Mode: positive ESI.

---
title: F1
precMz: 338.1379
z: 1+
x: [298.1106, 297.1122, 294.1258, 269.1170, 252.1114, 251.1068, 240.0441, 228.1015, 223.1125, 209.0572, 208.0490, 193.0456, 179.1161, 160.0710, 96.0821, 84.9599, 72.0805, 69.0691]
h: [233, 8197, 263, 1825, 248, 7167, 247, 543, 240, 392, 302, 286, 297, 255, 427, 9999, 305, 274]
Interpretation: No confident match or formula. Elutes at 165 s.

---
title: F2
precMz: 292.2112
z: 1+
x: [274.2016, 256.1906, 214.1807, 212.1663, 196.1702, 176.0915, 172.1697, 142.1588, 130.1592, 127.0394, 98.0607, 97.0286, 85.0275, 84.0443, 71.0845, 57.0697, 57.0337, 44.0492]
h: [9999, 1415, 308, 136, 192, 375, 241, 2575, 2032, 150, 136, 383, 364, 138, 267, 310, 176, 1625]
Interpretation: Ion C14H30NO5+, likely [M+H]+ of C14H29NO5; structure open. Elutes at 170 s.
Peak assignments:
  44.0492: C2H6N+
  130.1592: C8H20N+ (loss of C6H10O5)
  142.1588: C9H20N+ (loss of C5H10O5)
  256.1906: C14H26NO3+ (loss of 2 H2O)
  274.2016: C14H28NO4+ (loss of H2O)

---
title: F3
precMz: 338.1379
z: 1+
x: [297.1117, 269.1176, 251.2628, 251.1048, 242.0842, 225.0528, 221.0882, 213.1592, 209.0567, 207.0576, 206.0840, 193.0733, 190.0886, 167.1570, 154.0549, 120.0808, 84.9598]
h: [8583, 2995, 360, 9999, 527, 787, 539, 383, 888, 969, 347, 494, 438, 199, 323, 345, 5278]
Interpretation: No confident match or formula. Elutes at 171 s.

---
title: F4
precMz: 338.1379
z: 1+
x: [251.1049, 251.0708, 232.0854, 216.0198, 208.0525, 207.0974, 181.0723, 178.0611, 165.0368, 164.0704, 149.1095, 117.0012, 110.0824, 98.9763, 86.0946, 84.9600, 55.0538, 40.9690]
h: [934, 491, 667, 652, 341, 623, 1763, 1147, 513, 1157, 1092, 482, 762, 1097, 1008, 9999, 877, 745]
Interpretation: Unassigned. Elutes at 171 s.

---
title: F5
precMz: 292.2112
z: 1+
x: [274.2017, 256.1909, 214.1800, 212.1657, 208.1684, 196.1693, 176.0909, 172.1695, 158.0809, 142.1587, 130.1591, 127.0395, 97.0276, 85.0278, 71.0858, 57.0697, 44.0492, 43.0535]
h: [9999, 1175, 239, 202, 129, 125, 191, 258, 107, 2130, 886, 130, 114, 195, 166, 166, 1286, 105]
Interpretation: Ion C14H30NO5+, likely [M+H]+ of C14H29NO5; structure open. Elutes at 171 s.
Peak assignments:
  44.0492: C2H6N+
  130.1591: C8H20N+ (loss of C6H10O5)
  142.1587: C9H20N+ (loss of C5H10O5)
  256.1909: C14H26NO3+ (loss of 2 H2O)
  274.2017: C14H28NO4+ (loss of H2O)

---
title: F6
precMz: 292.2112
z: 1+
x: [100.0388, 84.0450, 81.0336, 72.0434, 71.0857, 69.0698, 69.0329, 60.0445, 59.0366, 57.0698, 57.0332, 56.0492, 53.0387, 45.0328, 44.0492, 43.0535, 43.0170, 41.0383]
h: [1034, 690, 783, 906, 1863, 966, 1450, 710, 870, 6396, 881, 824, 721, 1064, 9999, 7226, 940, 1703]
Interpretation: Ion formula C14H30NO5+; adduct and structure open. Elutes at 172 s.
Peak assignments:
  41.0383: C3H5+
  43.0170: C2H3O+
  43.0535: C3H7+
  44.0492: C2H6N+
  45.0328: C2H5O+
  53.0387: C4H5+
  56.0492: C3H6N+
  57.0332: C3H5O+
  57.0698: C4H9+
  60.0445: C2H6NO+
  69.0329: C4H5O+
  69.0698: C5H9+
  71.0857: C5H11+
  72.0434: C3H6NO+
  81.0336: C5H5O+
  84.0450: C4H6NO+
  100.0388: C4H6NO2+ (loss of C10H24O3)

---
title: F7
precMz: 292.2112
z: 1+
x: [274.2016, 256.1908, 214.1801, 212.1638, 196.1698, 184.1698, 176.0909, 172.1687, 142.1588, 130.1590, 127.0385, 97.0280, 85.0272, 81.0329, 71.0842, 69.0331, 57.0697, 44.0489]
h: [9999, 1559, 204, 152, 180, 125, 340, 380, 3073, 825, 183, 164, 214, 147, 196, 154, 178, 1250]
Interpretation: Ion C14H30NO5+, likely [M+H]+ of C14H29NO5; structure open. Elutes at 172 s.
Peak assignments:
  44.0489: C2H6N+
  130.1590: C8H20N+ (loss of C6H10O5)
  142.1588: C9H20N+ (loss of C5H10O5)
  256.1908: C14H26NO3+ (loss of 2 H2O)
  274.2016: C14H28NO4+ (loss of H2O)

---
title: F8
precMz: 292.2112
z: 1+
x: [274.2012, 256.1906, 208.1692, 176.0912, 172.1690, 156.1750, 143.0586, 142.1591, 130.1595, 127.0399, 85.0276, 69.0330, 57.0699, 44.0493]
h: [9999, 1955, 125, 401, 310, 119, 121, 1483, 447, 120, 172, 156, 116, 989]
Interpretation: Ion C14H30NO5+, likely [M+H]+ of C14H29NO5; structure open. Elutes at 175 s.
Peak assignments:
  44.0493: C2H6N+
  130.1595: C8H20N+ (loss of C6H10O5)
  142.1591: C9H20N+ (loss of C5H10O5)
  176.0912: C7H14NO4+ (loss of C7H16O)
  256.1906: C14H26NO3+ (loss of 2 H2O)
  274.2012: C14H28NO4+ (loss of H2O)

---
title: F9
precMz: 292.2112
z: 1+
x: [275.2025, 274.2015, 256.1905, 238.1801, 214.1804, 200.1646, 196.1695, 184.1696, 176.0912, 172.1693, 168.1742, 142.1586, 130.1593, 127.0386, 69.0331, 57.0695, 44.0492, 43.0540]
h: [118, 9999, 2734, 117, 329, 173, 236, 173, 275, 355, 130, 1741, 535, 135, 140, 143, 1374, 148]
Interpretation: Ion C14H30NO5+, likely [M+H]+ of C14H29NO5; structure open. Elutes at 176 s.
Peak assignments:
  44.0492: C2H6N+
  130.1593: C8H20N+ (loss of C6H10O5)
  142.1586: C9H20N+ (loss of C5H10O5)
  256.1905: C14H26NO3+ (loss of 2 H2O)
  274.2015: C14H28NO4+ (loss of H2O)

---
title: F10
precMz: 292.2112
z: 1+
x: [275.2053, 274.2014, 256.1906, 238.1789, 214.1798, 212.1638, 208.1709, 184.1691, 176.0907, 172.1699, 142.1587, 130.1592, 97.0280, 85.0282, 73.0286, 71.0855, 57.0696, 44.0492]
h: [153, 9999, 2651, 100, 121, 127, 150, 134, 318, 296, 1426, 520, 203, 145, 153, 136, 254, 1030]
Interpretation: Ion C14H30NO5+, likely [M+H]+ of C14H29NO5; structure open. Elutes at 178 s.
Peak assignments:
  44.0492: C2H6N+
  130.1592: C8H20N+ (loss of C6H10O5)
  142.1587: C9H20N+ (loss of C5H10O5)
  256.1906: C14H26NO3+ (loss of 2 H2O)
  274.2014: C14H28NO4+ (loss of H2O)

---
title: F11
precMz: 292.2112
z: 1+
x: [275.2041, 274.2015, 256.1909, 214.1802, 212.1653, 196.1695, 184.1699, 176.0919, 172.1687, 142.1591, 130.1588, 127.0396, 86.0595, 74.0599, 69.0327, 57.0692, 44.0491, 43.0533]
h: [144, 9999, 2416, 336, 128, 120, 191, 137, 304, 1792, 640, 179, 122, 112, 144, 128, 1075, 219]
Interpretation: Ion C14H30NO5+, likely [M+H]+ of C14H29NO5; structure open. Elutes at 180 s.
Peak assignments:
  44.0491: C2H6N+
  130.1588: C8H20N+ (loss of C6H10O5)
  142.1591: C9H20N+ (loss of C5H10O5)
  256.1909: C14H26NO3+ (loss of 2 H2O)
  274.2015: C14H28NO4+ (loss of H2O)

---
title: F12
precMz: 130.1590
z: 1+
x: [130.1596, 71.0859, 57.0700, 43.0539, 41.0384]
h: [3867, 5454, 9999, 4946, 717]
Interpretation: Ion formula C8H20N+; adduct and structure open. Elutes at 181 s.
Peak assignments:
  41.0384: C3H5+ (loss of C5H15N)
  43.0539: C3H7+ (loss of C5H13N)
  57.0700: C4H9+ (loss of C4H11N)
  71.0859: C5H11+ (loss of C3H9N)
  130.1596: C8H20N+ (precursor)

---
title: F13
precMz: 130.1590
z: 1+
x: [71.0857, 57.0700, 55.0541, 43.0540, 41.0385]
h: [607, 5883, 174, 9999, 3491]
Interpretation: Ion formula C8H20N+; adduct and structure open. Elutes at 182 s.
Peak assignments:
  41.0385: C3H5+ (loss of C5H15N)
  43.0540: C3H7+ (loss of C5H13N)
  57.0700: C4H9+ (loss of C4H11N)
  71.0857: C5H11+ (loss of C3H9N)

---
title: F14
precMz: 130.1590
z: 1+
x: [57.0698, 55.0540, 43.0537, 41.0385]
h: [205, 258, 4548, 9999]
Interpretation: Ion formula C8H20N+; adduct and structure open. Elutes at 182 s.
Peak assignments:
  41.0385: C3H5+ (loss of C5H15N)
  43.0537: C3H7+ (loss of C5H13N)

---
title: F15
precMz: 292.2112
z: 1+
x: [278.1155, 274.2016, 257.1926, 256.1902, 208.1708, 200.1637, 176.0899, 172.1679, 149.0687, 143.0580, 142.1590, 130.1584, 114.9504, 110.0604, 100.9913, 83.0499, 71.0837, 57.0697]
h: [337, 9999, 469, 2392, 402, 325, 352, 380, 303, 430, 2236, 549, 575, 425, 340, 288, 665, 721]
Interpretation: Ion C14H30NO5+, likely [M+H]+ of C14H29NO5; structure open. Elutes at 182 s.
Peak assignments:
  57.0697: C4H9+
  110.0604: C6H8NO+ (loss of C8H22O4)
  130.1584: C8H20N+ (loss of C6H10O5)
  142.1590: C9H20N+ (loss of C5H10O5)
  208.1708: C13H22NO+ (loss of CH8O4)
  256.1902: C14H26NO3+ (loss of 2 H2O)
  274.2016: C14H28NO4+ (loss of H2O)

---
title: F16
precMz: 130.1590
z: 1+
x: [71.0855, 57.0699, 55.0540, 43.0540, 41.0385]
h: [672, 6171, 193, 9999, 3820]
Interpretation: Ion formula C8H20N+; adduct and structure open. Elutes at 183 s.
Peak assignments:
  41.0385: C3H5+ (loss of C5H15N)
  43.0540: C3H7+ (loss of C5H13N)
  57.0699: C4H9+ (loss of C4H11N)
  71.0855: C5H11+ (loss of C3H9N)

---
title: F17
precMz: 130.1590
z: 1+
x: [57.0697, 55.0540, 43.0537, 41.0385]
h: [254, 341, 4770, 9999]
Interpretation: Ion formula C8H20N+; adduct and structure open. Class: Organonitrogen compounds. Elutes at 183 s.
Peak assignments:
  41.0385: C3H5+ (loss of C5H15N)
  43.0537: C3H7+ (loss of C5H13N)

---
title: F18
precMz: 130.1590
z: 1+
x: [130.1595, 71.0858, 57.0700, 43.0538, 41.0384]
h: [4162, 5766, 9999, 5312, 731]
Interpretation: Ion formula C8H20N+; adduct and structure open. Elutes at 184 s.
Peak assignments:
  41.0384: C3H5+ (loss of C5H15N)
  43.0538: C3H7+ (loss of C5H13N)
  57.0700: C4H9+ (loss of C4H11N)
  71.0858: C5H11+ (loss of C3H9N)
  130.1595: C8H20N+ (precursor)

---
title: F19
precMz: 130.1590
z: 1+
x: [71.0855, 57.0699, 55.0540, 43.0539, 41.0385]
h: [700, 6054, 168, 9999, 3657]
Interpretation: Ion formula C8H20N+; adduct and structure open. Class: Organonitrogen compounds. Elutes at 184 s.
Peak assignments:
  41.0385: C3H5+ (loss of C5H15N)
  43.0539: C3H7+ (loss of C5H13N)
  57.0699: C4H9+ (loss of C4H11N)
  71.0855: C5H11+ (loss of C3H9N)

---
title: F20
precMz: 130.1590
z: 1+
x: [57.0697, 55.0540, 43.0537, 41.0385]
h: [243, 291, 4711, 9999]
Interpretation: Ion formula C8H20N+; adduct and structure open. Elutes at 184 s.
Peak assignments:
  41.0385: C3H5+ (loss of C5H15N)
  43.0537: C3H7+ (loss of C5H13N)

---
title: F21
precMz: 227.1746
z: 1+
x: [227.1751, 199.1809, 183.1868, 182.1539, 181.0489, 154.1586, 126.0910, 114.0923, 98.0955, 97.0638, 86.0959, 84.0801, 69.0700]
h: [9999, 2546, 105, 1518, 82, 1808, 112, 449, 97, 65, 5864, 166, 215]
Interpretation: Ion formula C12H23N2O2+; adduct and structure open. Class: Carboxylic acids and derivatives. Elutes at 184 s.
Peak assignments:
  86.0959: C5H12N+ (loss of C7H11NO2)
  114.0923: C6H12NO+ (loss of C6H11NO)
  154.1586: C10H20N+ (loss of C2H3NO2)
  182.1539: C11H20NO+ (loss of CH3NO)
  199.1809: C11H23N2O+ (loss of CO)
  227.1751: C12H23N2O2+ (precursor)

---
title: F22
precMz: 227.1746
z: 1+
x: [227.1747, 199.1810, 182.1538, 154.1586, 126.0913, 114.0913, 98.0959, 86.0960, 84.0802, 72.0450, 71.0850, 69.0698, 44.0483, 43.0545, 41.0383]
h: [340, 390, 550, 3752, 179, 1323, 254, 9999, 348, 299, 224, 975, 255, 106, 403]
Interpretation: Ion formula C12H23N2O2+; adduct and structure open. Elutes at 184 s.
Peak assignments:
  41.0383: C3H5+ (loss of C9H18N2O2)
  69.0698: C5H9+ (loss of C7H14N2O2)
  86.0960: C5H12N+ (loss of C7H11NO2)
  114.0913: C6H12NO+ (loss of C6H11NO)
  154.1586: C10H20N+ (loss of C2H3NO2)
  182.1538: C11H20NO+ (loss of CH3NO)
  227.1747: C12H23N2O2+ (precursor)

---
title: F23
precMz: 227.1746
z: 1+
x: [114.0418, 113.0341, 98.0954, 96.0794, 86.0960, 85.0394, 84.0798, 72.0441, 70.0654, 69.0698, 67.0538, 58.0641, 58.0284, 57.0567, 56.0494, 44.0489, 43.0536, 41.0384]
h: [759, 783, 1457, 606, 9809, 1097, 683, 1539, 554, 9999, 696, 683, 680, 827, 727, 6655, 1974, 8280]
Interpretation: Ion C12H23N2O2+, likely [M+H]+ of C12H22N2O2; structure open. Elutes at 185 s.
Peak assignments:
  41.0384: C3H5+ (loss of C9H18N2O2)
  43.0536: C3H7+ (loss of C9H16N2O2)
  44.0489: C2H6N+ (loss of C10H17NO2)
  56.0494: C3H6N+ (loss of C9H17NO2)
  58.0284: C2H4NO+ (loss of C10H19NO)
  58.0641: C3H8N+ (loss of C9H15NO2)
  67.0538: C5H7+ (loss of C7H16N2O2)
  69.0698: C5H9+ (loss of C7H14N2O2)
  70.0654: C4H8N+ (loss of C8H15NO2)
  72.0441: C3H6NO+ (loss of C9H17NO)
  84.0798: C5H10N+ (loss of C7H13NO2)
  85.0394: C3H5N2O+ (loss of C9H18O)
  86.0960: C5H12N+ (loss of C7H11NO2)
  98.0954: C6H12N+ (loss of C6H11NO2)
  113.0341: C4H5N2O2+ (loss of C8H18)
Ranked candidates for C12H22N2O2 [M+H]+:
  Cyclo(L-leucyl-leucyl), CC(C)CC1NC(=O)C(CC(C)C)NC1=O 15%
  Cyclo-(Leu-Ile), CCC(C)C1N=C(O)C(CC(C)C)N=C1O 10%
  other 75%

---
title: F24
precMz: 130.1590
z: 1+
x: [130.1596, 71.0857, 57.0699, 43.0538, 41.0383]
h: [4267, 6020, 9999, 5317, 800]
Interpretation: Ion formula C8H20N+; adduct and structure open. Elutes at 186 s.
Peak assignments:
  41.0383: C3H5+ (loss of C5H15N)
  43.0538: C3H7+ (loss of C5H13N)
  57.0699: C4H9+ (loss of C4H11N)
  71.0857: C5H11+ (loss of C3H9N)
  130.1596: C8H20N+ (precursor)

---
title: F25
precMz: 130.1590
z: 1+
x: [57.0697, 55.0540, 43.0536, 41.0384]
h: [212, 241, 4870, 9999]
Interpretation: Ion formula C8H20N+; adduct and structure open. Elutes at 186 s.
Peak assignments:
  41.0384: C3H5+ (loss of C5H15N)
  43.0536: C3H7+ (loss of C5H13N)

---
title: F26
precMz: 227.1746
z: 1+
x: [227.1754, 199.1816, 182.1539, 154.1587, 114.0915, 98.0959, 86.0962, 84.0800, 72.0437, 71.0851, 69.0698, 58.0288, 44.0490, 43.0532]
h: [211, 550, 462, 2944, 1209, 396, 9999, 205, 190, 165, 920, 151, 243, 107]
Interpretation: Ion formula C12H23N2O2+; adduct and structure open. Class: Carboxylic acids and derivatives. Elutes at 186 s.
Peak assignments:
  69.0698: C5H9+ (loss of C7H14N2O2)
  86.0962: C5H12N+ (loss of C7H11NO2)
  114.0915: C6H12NO+ (loss of C6H11NO)
  154.1587: C10H20N+ (loss of C2H3NO2)
  182.1539: C11H20NO+ (loss of CH3NO)
  199.1816: C11H23N2O+ (loss of CO)
  227.1754: C12H23N2O2+ (precursor)

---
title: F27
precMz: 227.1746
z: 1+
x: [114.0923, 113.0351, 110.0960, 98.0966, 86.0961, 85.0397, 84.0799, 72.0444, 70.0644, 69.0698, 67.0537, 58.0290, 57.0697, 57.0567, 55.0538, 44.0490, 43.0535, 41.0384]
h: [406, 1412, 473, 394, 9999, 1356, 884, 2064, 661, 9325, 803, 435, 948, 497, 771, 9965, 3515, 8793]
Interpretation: Ion C12H23N2O2+, likely [M+H]+ of C12H22N2O2; structure open. Elutes at 187 s.
Peak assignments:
  41.0384: C3H5+ (loss of C9H18N2O2)
  43.0535: C3H7+ (loss of C9H16N2O2)
  44.0490: C2H6N+ (loss of C10H17NO2)
  55.0538: C4H7+ (loss of C8H16N2O2)
  57.0697: C4H9+ (loss of C8H14N2O2)
  58.0290: C2H4NO+ (loss of C10H19NO)
  67.0537: C5H7+ (loss of C7H16N2O2)
  69.0698: C5H9+ (loss of C7H14N2O2)
  70.0644: C4H8N+ (loss of C8H15NO2)
  72.0444: C3H6NO+ (loss of C9H17NO)
  84.0799: C5H10N+ (loss of C7H13NO2)
  85.0397: C3H5N2O+ (loss of C9H18O)
  86.0961: C5H12N+ (loss of C7H11NO2)
  110.0960: C7H12N+ (loss of C5H11NO2)
  113.0351: C4H5N2O2+ (loss of C8H18)
Ranked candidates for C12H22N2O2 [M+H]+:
  Cyclo(L-leucyl-leucyl), CC(C)CC1NC(=O)C(CC(C)C)NC1=O 15%
  Cyclo-(Leu-Ile), CCC(C)C1N=C(O)C(CC(C)C)N=C1O 10%
  other 75%

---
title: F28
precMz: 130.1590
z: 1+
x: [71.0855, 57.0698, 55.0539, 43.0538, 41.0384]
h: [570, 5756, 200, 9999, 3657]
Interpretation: Ion formula C8H20N+; adduct and structure open. Elutes at 187 s.
Peak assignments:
  41.0384: C3H5+ (loss of C5H15N)
  43.0538: C3H7+ (loss of C5H13N)
  57.0698: C4H9+ (loss of C4H11N)
  71.0855: C5H11+ (loss of C3H9N)

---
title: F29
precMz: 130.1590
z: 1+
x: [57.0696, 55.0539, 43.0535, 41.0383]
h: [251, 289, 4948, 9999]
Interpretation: Ion formula C8H20N+; adduct and structure open. Class: Organonitrogen compounds. Elutes at 187 s.
Peak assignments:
  41.0383: C3H5+ (loss of C5H15N)
  43.0535: C3H7+ (loss of C5H13N)

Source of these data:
Acquired on: 6540 Q-TOF LC/MS
Run type: blank
Study: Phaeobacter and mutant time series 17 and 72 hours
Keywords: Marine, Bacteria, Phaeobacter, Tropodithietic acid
